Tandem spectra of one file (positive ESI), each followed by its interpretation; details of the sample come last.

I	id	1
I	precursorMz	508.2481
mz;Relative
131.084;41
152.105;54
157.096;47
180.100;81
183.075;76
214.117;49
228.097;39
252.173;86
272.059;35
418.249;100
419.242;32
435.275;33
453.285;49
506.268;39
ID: Unknown. tR 3.8 min.

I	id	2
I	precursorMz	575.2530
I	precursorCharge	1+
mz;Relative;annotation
133.083;6;
250.100;28;C17H13FN+
251.103;5;
276.116;10;C19H15FN+
292.148;28;C20H19FN+
293.150;6;
362.154;7;
380.164;15;
422.210;14;
423.212;5;
440.221;100;
441.224;31;
466.200;10;
575.254;5;C33H36FN2O6+ precursor
ID: Level 3: C33H35FN2O6 | [M+H]+ | para-Hydroxyatorvastatin or isomer | CC(C)c1c(C(=O)Nc2ccc(O)cc2)c(-c2ccccc2)c(-c2ccc(F)cc2)n1CCC(O)CC(O)CC(=O)O Ambiguous: ortho-Hydroxyatorvastatin (CC(C)c1c(C(=O)Nc2ccccc2O)c(-c2ccccc2)c(-c2ccc(F)cc2)n1CCC(O)CC(O)CC(=O)O) fits too. tR 5.0 min.

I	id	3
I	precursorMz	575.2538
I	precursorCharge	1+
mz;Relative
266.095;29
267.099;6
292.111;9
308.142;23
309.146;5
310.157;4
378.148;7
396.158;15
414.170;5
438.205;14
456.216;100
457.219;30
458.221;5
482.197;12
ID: C33H36FN2O6+; most likely C33H35FN2O6 as [M+H]+. No structure assigned. tR 5.0 min.

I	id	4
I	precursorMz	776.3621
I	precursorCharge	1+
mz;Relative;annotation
98.004;11;C4H4NS+
100.074;4;
446.242;8;
448.257;11;
463.269;6;
491.263;11;
545.257;16;
546.260;5;
562.283;11;
563.286;4;
606.273;100;
607.276;41;
608.275;11;
776.361;8;C40H54N7O5S2+ precursor
ID: C40H53N7O5S2, seen as [M+H]+; assigned to Cobicistat, CC(C)c1nc(CN(C)C(=O)NC(CCN2CCOCC2)C(=O)NC(CCC(Cc2ccccc2)NC(=O)OCc2cncs2)Cc2ccccc2)cs1. Class: Carboxylic acids and derivatives. tR 5.2 min.
Possible structures for C40H53N7O5S2 [M+H]+ (probability): Cobicistat, CC(C)c1nc(CN(C)C(=O)NC(CCN2CCOCC2)C(=O)NC(CCC(Cc2ccccc2)NC(=O)OCc2cncs2)Cc2ccccc2)cs1 (0.93); other (0.07)

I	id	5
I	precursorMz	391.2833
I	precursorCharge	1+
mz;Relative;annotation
147.114;38;C11H15+
156.008;25;
159.114;31;C12H15+
161.130;61;C12H17+
199.145;31;C15H19+
201.162;30;C15H21+
213.161;28;C16H21+
215.177;58;C16H23+
309.255;70;C23H33+
327.265;86;C23H35O+
337.249;42;C24H33O+
355.262;100;C24H35O2+
356.262;31;
373.272;25;C24H37O3+
ID: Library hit: 12-Ketolithocholic acid; C24H38O4; [M+H]+; CC(CCC(=O)O)C1CCC2C3CCC4CC(O)CCC4(C)C3CC(=O)C12C. tR 5.4 min.

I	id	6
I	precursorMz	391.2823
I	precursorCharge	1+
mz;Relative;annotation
121.099;30;C9H13+
133.099;35;C10H13+
145.099;39;C11H13+
147.114;76;
159.115;39;C12H15+
161.130;71;C12H17+
199.146;38;C15H19+
201.162;47;C15H21+
213.161;31;C16H21+
215.178;69;C16H23+
309.256;75;C23H33+
327.266;78;C23H35O+
337.251;42;C24H33O+
355.261;100;C24H35O2+
ID: Putatively 12-Ketolithocholic acid (C24H38O4, [M+H]+): CC(CCC(=O)O)C1CCC2C3CCC4CC(O)CCC4(C)C3CC(=O)C12C. tR 5.4 min.

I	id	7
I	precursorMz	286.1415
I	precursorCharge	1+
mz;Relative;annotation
112.073;3;C6H10NO+
115.052;30;
116.056;3;
135.041;36;C8H7O2+
143.047;26;C10H7O+
144.051;3;
151.097;3;
159.041;7;C10H7O2+
171.042;28;C11H7O2+
172.046;3;
173.057;11;C11H9O2+
201.052;100;C12H9O3+
202.056;11;
286.141;12;C17H20NO3+ precursor
ID: Putatively Piperine (C17H19NO3, [M+H]+): O=C(C=CC=Cc1ccc2c(c1)OCO2)N1CCCCC1. tR 5.5 min.

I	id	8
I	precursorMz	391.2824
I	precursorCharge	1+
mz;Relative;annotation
145.099;65;C11H13+
147.114;17;C11H15+
149.130;26;C11H17+
159.114;15;C12H15+
199.146;26;C15H19+
201.161;20;C15H21+
213.161;19;C16H21+
215.177;23;C16H23+
227.177;12;C17H23+
309.255;100;C23H33+
310.258;26;
337.250;22;C24H33O+
355.261;48;C24H35O2+
356.264;12;
ID: C24H38O4, seen as [M+H]+. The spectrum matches 12-Ketolithocholic acid, CC(CCC(=O)O)C1CCC2C3CCC4CC(O)CCC4(C)C3CC(=O)C12C (MSI level 2). tR 5.6 min.

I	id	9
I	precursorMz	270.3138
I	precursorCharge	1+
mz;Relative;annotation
102.124;4;
158.188;11;C10H24N+
186.219;68;C12H28N+
187.223;9;
270.313;100;C18H40N+ precursor
ID: Ion formula C18H40N+; adduct and structure open. tR 5.8 min.

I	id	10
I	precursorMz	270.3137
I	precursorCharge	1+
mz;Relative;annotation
81.068;1;
84.958;1;
100.111;1;
102.126;3;C6H16N+
114.127;1;
184.205;3;C12H26N+
186.219;31;C12H28N+
187.223;4;
188.227;1;
270.313;100;C18H40N+ precursor
ID: Ion formula C18H40N+; adduct and structure open. tR 6.0 min.

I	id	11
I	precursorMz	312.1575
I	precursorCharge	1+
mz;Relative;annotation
103.052;5;C8H7+
112.074;4;C6H10NO+
131.047;16;C9H7O+
141.068;65;C11H9+
142.071;7;
159.042;4;C10H7O2+
161.059;7;C10H9O2+
169.063;100;C12H9O+
170.066;11;
197.058;26;C13H9O2+
199.074;20;C13H11O2+
227.068;43;C14H11O3+
228.070;5;
312.157;4;C19H22NO3+ precursor
ID: Ion formula C19H22NO3+; adduct and structure open. tR 6.0 min.

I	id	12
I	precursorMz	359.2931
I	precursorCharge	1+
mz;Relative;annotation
81.069;25;C6H9+
93.069;29;C7H9+
95.083;60;C7H11+
107.084;62;C8H11+
109.099;45;C8H13+
121.099;56;C9H13+
135.115;100;C10H15+
147.115;25;C11H15+
149.130;77;C11H17+
163.146;71;C12H19+
177.126;24;C12H17O+
177.162;22;C13H21+
195.138;25;C12H19O2+
359.293;53;C24H39O2+ precursor
ID: Ion formula C24H39O2+; adduct and structure open. tR 6.8 min.

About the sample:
Organism or sample type: Homo sapiens
MS platform: maXis
Preparation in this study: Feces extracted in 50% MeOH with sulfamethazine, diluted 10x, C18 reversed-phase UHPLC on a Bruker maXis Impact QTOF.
This injection: extract: 50% methanol; method: C18 RP-UHPLC, Bruker maXis Impact; treatment: no buffer; clinical group: HIV infection with opioid and methamphetamine addiction; material: feces
Project: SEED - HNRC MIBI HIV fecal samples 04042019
Tags: CMI, SEED, HIV, fecal, Human
Accession: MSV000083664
